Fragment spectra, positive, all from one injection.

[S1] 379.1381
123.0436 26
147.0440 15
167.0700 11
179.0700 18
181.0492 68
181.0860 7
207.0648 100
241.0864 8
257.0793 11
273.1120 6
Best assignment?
Ion formula C19H23O8+; adduct and structure open. Confidence 1.00. Elutes at 520 s.
Peak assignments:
- 123.0436 C7H7O2+
- 147.0440 C9H7O2+
- 167.0700 C9H11O3+
- 179.0700 C10H11O3+
- 181.0492 C9H9O4+
- 181.0860 C10H13O3+
- 207.0648 C11H11O4+
- 241.0864 C15H13O3+
- 257.0793 C15H13O4+
- 273.1120 C16H17O4+

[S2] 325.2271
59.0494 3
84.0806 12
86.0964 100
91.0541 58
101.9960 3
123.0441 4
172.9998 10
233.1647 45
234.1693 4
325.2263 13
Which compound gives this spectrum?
Ion formula C21H29N2O+; adduct and structure open. Confidence 1.00. Elutes at 532 s.
Peak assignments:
- 84.0806 C5H10N+
- 86.0964 C5H12N+
- 91.0541 C7H7+
- 233.1647 C14H21N2O+ (loss of C7H8)
- 325.2263 C21H29N2O+ (precursor)

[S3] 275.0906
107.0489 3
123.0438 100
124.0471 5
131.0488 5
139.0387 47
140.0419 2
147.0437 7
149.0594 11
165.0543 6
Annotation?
Likely formula C15H14O5 ([M+H]+, ion C15H15O5+). Confidence 0.88. Elutes at 512 s.
Chance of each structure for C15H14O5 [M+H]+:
- 0.09 Luteoliflavan, Oc1cc(O)c2c(c1)OC(c1ccc(O)c(O)c1)CC2
- 0.03 Afzelechin, Oc1ccc(C2Oc3cc(O)cc(O)c3CC2O)cc1
- 0.88 not listed
Peak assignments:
- 123.0438 C7H7O2+
- 131.0488 C9H7O+
- 139.0387 C7H7O3+
- 147.0437 C9H7O2+
- 149.0594 C9H9O2+
- 165.0543 C9H9O3+

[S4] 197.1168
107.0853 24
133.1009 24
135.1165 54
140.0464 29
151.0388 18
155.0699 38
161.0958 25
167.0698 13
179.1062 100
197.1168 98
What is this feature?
[M+H]+ of C11H16O3. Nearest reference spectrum Loliolide, O=C1C=C2C(C)(C)CC(O)CC2(C)O1; the fit is partial, so an isomer is as likely. Belongs to Organoheterocyclic compounds / Benzofurans. Elutes at 522 s.
Peak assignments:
- 107.0853 C8H11+ (loss of C3H6O3)
- 133.1009 C10H13+ (loss of CH2O2 + H2O)
- 135.1165 C10H15+ (loss of CH2O3)
- 161.0958 C11H13O+ (loss of 2 H2O)
- 179.1062 C11H15O2+ (loss of H2O)
- 197.1168 C11H17O3+ (precursor)

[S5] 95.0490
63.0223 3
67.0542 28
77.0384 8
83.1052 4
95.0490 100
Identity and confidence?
Ion formula C6H7O+; adduct and structure open. Possibly formed in the source. Confidence 0.99. Elutes at 503 s.
Peak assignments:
- 63.0223 C5H3+ (loss of CH4O)
- 67.0542 C5H7+ (loss of CO)
- 77.0384 C6H5+ (loss of H2O)
- 95.0490 C6H7O+ (precursor)

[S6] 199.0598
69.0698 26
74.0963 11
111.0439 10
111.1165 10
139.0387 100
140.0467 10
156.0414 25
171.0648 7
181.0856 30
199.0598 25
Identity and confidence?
Likely formula C9H10O5 ([M+H]+, ion C9H11O5+). Confidence 0.95. Elutes at 526 s.
Peak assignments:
- 69.0698 C5H9+
- 111.0439 C6H7O2+ (loss of C3H4O3)
- 139.0387 C7H7O3+ (loss of C2H4O2)
- 140.0467 C7H8O3+•
- 156.0414 C7H8O4+•
- 171.0648 C8H11O4+ (loss of CO)
- 199.0598 C9H11O5+ (precursor)

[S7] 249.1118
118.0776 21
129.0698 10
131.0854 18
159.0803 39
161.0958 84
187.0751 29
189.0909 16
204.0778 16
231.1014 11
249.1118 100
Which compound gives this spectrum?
Ion formula C14H17O4+; adduct and structure open. Confidence 1.00. Elutes at 513 s.
Peak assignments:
- 118.0776 C9H10+•
- 129.0698 C10H9+
- 131.0854 C10H11+
- 159.0803 C11H11O+ (loss of C3H6O3)
- 161.0958 C11H13O+ (loss of C3H4O3)
- 187.0751 C12H11O2+ (loss of C2H6O2)
- 189.0909 C12H13O2+ (loss of C2H4O2)
- 204.0778 C12H12O3+•
- 231.1014 C14H15O3+ (loss of H2O)
- 249.1118 C14H17O4+ (precursor)

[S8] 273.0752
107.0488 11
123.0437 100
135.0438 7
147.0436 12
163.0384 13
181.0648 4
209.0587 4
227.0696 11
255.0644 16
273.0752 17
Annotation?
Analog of Melilitocarpan B (COc1ccc2c(c1O)OCC1c3ccc(O)cc3OC21); mass difference -14.0157, -CH2. That gives C15H12O5 ([M+H]+). The formula is firmer than the structure. Elutes at 534 s.
Peak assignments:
- 123.0437 C7H7O2+
- 135.0438 C8H7O2+
- 147.0436 C9H7O2+
- 163.0384 C9H7O3+
- 181.0648 C13H9O+ (loss of C2H4O4)
- 209.0587 C14H9O2+ (loss of CH2O2 + H2O)
- 227.0696 C14H11O3+ (loss of CH2O2)
- 255.0644 C15H11O4+ (loss of H2O)
- 273.0752 C15H13O5+ (precursor)

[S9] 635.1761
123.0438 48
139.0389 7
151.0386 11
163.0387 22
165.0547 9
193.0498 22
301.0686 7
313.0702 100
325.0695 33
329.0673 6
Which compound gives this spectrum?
Likely formula C33H30O13 ([M+H]+, ion C33H31O13+). Class: Flavonoids. Confidence 0.92. Elutes at 492 s.
Peak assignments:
- 123.0438 C7H7O2+
- 139.0389 C7H7O3+
- 151.0386 C8H7O3+
- 163.0387 C9H7O3+
- 165.0547 C9H9O3+
- 193.0498 C10H9O4+
- 313.0702 C17H13O6+
- 325.0695 C18H13O6+

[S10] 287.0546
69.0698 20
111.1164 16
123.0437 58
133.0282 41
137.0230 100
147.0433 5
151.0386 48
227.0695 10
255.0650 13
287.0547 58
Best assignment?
Ion formula C15H11O6+; adduct and structure open. Possibly formed in the source. Confidence 0.99. Elutes at 527 s.
Peak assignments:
- 123.0437 C7H7O2+
- 133.0282 C8H5O2+
- 137.0230 C7H5O3+
- 147.0433 C9H7O2+
- 151.0386 C8H7O3+
- 287.0547 C15H11O6+ (precursor)

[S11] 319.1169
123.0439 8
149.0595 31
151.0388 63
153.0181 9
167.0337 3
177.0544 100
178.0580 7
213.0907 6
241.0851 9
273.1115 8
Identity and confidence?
Likely formula C17H18O6 ([M+H]+, ion C17H19O6+). Confidence 0.98. Elutes at 534 s.
Chance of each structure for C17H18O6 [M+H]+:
- 0.41 COc1cc(C(=O)C(CO)c2ccc(O)c(OC)c2)ccc1O
- 0.18 Erone, COc1cc(C(=O)C(CO)Oc2ccccc2OC)ccc1O
- 0.07 COc1ccc(C(=O)C(O)Cc2ccc(O)c(OC)c2)c(O)c1
- 0.04 COc1ccc(O)c(C(=O)C(CO)c2ccc(OC)c(O)c2)c1
- 0.30 not listed
Peak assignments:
- 123.0439 C7H7O2+
- 149.0595 C9H9O2+
- 151.0388 C8H7O3+
- 153.0181 C7H5O4+
- 177.0544 C10H9O3+
- 213.0907 C14H13O2+
- 241.0851 C15H13O3+ (loss of C2H6O3)
- 273.1115 C16H17O4+ (loss of CH2O2)

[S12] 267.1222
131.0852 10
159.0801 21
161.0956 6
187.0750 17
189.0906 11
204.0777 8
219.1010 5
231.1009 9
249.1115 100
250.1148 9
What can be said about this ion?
Likely formula C14H18O5 ([M+H]+, ion C14H19O5+). Confidence 0.94. Elutes at 523 s.
Peak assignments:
- 131.0852 C10H11+
- 159.0801 C11H11O+
- 161.0956 C11H13O+
- 187.0750 C12H11O2+ (loss of C2H8O3)
- 189.0906 C12H13O2+ (loss of C2H6O3)
- 219.1010 C13H15O3+ (loss of CH4O2)
- 231.1009 C14H15O3+ (loss of 2 H2O)
- 249.1115 C14H17O4+ (loss of H2O)

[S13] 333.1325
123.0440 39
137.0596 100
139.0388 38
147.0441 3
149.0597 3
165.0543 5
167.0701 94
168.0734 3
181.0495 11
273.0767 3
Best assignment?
Ion formula C18H21O6+; adduct and structure open. Confidence 1.00. Elutes at 529 s.
Peak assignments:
- 123.0440 C7H7O2+
- 137.0596 C8H9O2+
- 139.0388 C7H7O3+
- 165.0543 C9H9O3+
- 167.0701 C9H11O3+
- 181.0495 C9H9O4+

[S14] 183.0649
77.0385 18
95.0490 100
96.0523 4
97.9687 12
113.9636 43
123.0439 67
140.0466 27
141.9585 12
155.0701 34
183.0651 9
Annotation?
Ion formula C9H11O4+; adduct and structure open. Class: Phenols. Possibly formed in the source. Confidence 1.00. Elutes at 523 s.
Peak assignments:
- 77.0385 C6H5+
- 95.0490 C6H7O+ (loss of C3H4O3)
- 123.0439 C7H7O2+ (loss of C2H4O2)
- 140.0466 C7H8O3+•
- 155.0701 C8H11O3+ (loss of CO)
- 183.0651 C9H11O4+ (precursor)

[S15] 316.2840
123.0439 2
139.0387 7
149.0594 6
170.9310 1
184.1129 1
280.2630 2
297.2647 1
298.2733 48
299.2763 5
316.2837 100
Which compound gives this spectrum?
Ion formula C18H38NO3+; adduct and structure open. Confidence 0.99. Elutes at 509 s.
Chance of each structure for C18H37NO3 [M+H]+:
- 0.30 Prosopine, CC(O)CCCCCCCCCCC1CCC(O)C(CO)N1
- 0.04 16-(2-hydroxyethylamino)hexadecanoic acid, O=C(O)CCCCCCCCCCCCCCCNCCO
- 0.04 2-(hydroxymethyl)-5-tridecylpyrrolidine-3,4-diol, CCCCCCCCCCCCCC1NC(CO)C(O)C1O
- 0.62 not listed
Peak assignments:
- 298.2733 C18H36NO2+ (loss of H2O)
- 316.2837 C18H38NO3+ (precursor)

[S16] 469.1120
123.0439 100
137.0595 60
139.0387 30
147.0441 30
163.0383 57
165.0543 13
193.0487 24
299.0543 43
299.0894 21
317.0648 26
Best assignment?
Ion formula probably C24H21O10+. Confidence 0.86. Elutes at 529 s.
Peak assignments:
- 123.0439 C7H7O2+
- 137.0595 C8H9O2+
- 139.0387 C7H7O3+
- 147.0441 C9H7O2+
- 163.0383 C9H7O3+
- 165.0543 C9H9O3+
- 193.0487 C10H9O4+
- 299.0543 C16H11O6+
- 317.0648 C16H13O7+

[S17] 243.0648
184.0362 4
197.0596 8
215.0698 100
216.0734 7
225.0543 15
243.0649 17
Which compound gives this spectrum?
Ion formula C14H11O4+; adduct and structure open. Confidence 1.00. Elutes at 499 s.
Peak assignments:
- 197.0596 C13H9O2+ (loss of CH2O2)
- 215.0698 C13H11O3+ (loss of CO)
- 225.0543 C14H9O3+ (loss of H2O)
- 243.0649 C14H11O4+ (precursor)

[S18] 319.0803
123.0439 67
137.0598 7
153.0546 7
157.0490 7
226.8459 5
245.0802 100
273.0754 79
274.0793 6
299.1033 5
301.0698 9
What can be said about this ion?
Likely formula C16H14O7 ([M+H]+, ion C16H15O7+). Confidence 0.98. Elutes at 494 s.
Chance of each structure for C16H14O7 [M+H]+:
- 0.19 COc1cc(O)c2c(c1)OC(c1ccc(O)c(O)c1)C(O)C2=O
- 0.81 not listed
Peak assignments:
- 123.0439 C7H7O2+
- 137.0598 C8H9O2+
- 153.0546 C8H9O3+
- 157.0490 C7H9O4+
- 245.0802 C14H13O4+ (loss of C2H2O3)
- 273.0754 C15H13O5+ (loss of CH2O2)
- 301.0698 C16H13O6+ (loss of H2O)

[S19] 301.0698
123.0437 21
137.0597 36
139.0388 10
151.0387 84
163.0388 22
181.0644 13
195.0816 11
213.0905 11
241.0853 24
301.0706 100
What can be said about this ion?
Ion formula C16H13O6+; adduct and structure open. Confidence 0.98. Elutes at 525 s.
Peak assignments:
- 123.0437 C7H7O2+
- 137.0597 C8H9O2+
- 139.0388 C7H7O3+
- 151.0387 C8H7O3+
- 163.0388 C9H7O3+
- 181.0644 C13H9O+
- 213.0905 C14H13O2+ (loss of C2O4)
- 301.0706 C16H13O6+ (precursor)

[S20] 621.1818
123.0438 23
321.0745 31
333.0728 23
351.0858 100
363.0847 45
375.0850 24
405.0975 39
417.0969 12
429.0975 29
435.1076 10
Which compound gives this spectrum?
Likely formula C29H32O15 ([M+H]+, ion C29H33O15+). Class: Flavonoids. Confidence 0.96. Elutes at 505 s.
Peak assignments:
- 123.0438 C7H7O2+
- 321.0745 C19H13O5+
- 351.0858 C20H15O6+
- 363.0847 C21H15O6+

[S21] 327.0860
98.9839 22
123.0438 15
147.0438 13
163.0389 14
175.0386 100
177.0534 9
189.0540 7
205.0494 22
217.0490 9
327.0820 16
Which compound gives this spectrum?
Ion formula C18H15O6+; adduct and structure open. Confidence 1.00. Elutes at 527 s.
Peak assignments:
- 123.0438 C7H7O2+
- 147.0438 C9H7O2+
- 163.0389 C9H7O3+
- 175.0386 C10H7O3+
- 177.0534 C10H9O3+
- 189.0540 C11H9O3+
- 205.0494 C11H9O4+
- 217.0490 C12H9O4+
- 327.0820 C18H15O6+ (precursor)

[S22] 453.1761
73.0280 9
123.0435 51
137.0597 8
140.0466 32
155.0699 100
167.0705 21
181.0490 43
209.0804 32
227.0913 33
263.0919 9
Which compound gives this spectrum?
Ion formula C22H29O10+; adduct and structure open. Class: Organooxygen compounds. Confidence 1.00. Elutes at 517 s.
Peak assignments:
- 73.0280 C3H5O2+
- 123.0435 C7H7O2+
- 137.0597 C8H9O2+
- 140.0466 C7H8O3+•
- 155.0699 C8H11O3+
- 167.0705 C9H11O3+
- 181.0490 C9H9O4+
- 209.0804 C11H13O4+
- 227.0913 C11H15O5+
- 263.0919 C14H15O5+

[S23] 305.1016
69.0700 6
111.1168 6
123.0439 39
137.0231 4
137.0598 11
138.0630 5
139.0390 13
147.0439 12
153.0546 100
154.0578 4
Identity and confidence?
Ion formula C16H17O6+; adduct and structure open. Confidence 1.00. Elutes at 519 s.
Peak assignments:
- 69.0700 C5H9+
- 123.0439 C7H7O2+
- 137.0231 C7H5O3+
- 137.0598 C8H9O2+
- 139.0390 C7H7O3+
- 147.0439 C9H7O2+
- 153.0546 C8H9O3+

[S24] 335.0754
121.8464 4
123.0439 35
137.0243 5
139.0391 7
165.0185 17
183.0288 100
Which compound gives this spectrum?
Likely formula C16H14O8 ([M+H]+, ion C16H15O8+). Class: Flavonoids. Confidence 0.70. Elutes at 504 s.
Chance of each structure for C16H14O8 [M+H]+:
- 0.27 6-Methoxytaxifolin, COc1c(O)cc2c(c1O)C(=O)C(O)C(c1ccc(O)c(O)c1)O2
- 0.08 COc1c(O)cc2c(c1O)C(=O)C(O)C(c1cc(O)ccc1O)O2
- 0.65 not listed
Peak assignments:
- 123.0439 C7H7O2+
- 139.0391 C7H7O3+
- 165.0185 C8H5O4+
- 183.0288 C8H7O5+

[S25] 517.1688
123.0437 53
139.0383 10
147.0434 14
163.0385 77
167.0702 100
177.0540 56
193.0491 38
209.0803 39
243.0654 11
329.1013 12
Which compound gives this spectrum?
Likely formula C26H28O11 ([M+H]+, ion C26H29O11+). Confidence 0.95. Elutes at 497 s.
Peak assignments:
- 123.0437 C7H7O2+
- 139.0383 C7H7O3+
- 147.0434 C9H7O2+
- 163.0385 C9H7O3+
- 167.0702 C9H11O3+
- 177.0540 C10H9O3+
- 193.0491 C10H9O4+
- 209.0803 C11H13O4+
- 243.0654 C14H11O4+
- 329.1013 C18H17O6+

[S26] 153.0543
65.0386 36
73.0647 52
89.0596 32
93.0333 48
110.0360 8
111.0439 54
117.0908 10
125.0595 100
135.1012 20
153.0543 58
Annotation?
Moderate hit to Vanillin, COc1cc(C=O)ccc1O; C8H8O3 as [M+H]+. The formula is firmer than the structure. The spectrum does not separate it from 3-Methylsalicylic acid (Cc1cccc(C(=O)O)c1O). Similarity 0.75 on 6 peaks. Elutes at 510 s.
Peak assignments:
- 65.0386 C5H5+ (loss of C3H4O3)
- 93.0333 C6H5O+ (loss of C2H4O2)
- 111.0439 C6H7O2+ (loss of C2H2O)
- 125.0595 C7H9O2+ (loss of CO)
- 153.0543 C8H9O3+ (precursor)

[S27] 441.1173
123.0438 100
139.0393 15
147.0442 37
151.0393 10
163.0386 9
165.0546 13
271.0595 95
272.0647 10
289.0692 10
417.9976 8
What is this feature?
Ion formula C23H21O9+; adduct and structure open. Class: Flavonoids. Confidence 1.00. Elutes at 489 s.
Peak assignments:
- 123.0438 C7H7O2+
- 139.0393 C7H7O3+
- 147.0442 C9H7O2+
- 151.0393 C8H7O3+
- 163.0386 C9H7O3+
- 165.0546 C9H9O3+
- 271.0595 C15H11O5+
- 289.0692 C15H13O6+

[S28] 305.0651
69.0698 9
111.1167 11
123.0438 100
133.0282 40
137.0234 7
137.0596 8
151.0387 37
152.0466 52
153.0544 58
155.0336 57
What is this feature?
Ion formula C15H13O7+; adduct and structure open. Confidence 0.99. Elutes at 532 s.
Peak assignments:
- 123.0438 C7H7O2+
- 133.0282 C8H5O2+
- 137.0234 C7H5O3+
- 137.0596 C8H9O2+
- 151.0387 C8H7O3+
- 152.0466 C8H8O3+•
- 153.0544 C8H9O3+
- 155.0336 C7H7O4+

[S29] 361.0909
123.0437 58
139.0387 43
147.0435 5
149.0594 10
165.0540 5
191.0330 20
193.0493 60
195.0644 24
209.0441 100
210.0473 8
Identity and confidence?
Ion formula C18H17O8+; adduct and structure open. Confidence 1.00. Elutes at 496 s.
Peak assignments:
- 123.0437 C7H7O2+
- 139.0387 C7H7O3+
- 147.0435 C9H7O2+
- 149.0594 C9H9O2+
- 165.0540 C9H9O3+
- 191.0330 C10H7O4+
- 193.0493 C10H9O4+
- 195.0644 C10H11O4+
- 209.0441 C10H9O5+

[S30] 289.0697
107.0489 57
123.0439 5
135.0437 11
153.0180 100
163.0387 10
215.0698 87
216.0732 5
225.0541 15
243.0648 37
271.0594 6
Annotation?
Putatively Dihydrokaempferol (C15H12O6, [M+H]+): O=C1c2c(O)cc(O)cc2OC(c2ccc(O)cc2)C1O. Belongs to Phenylpropanoids and polyketides > Flavonoids. Elutes at 512 s.
Peak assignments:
- 107.0489 C7H7O+
- 123.0439 C7H7O2+
- 135.0437 C8H7O2+
- 153.0180 C7H5O4+
- 163.0387 C9H7O3+
- 215.0698 C13H11O3+ (loss of C2H2O3)
- 225.0541 C14H9O3+ (loss of CH2O2 + H2O)
- 243.0648 C14H11O4+ (loss of CH2O2)
- 271.0594 C15H11O5+ (loss of H2O)

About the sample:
Organisms in the study include: Aspergillaceae sp., Meruliaceae sp.
MS platform: Q Exactive Plus
Sample: material: unwetted wood shavings; extract: 50/50 methanol/water
Dataset: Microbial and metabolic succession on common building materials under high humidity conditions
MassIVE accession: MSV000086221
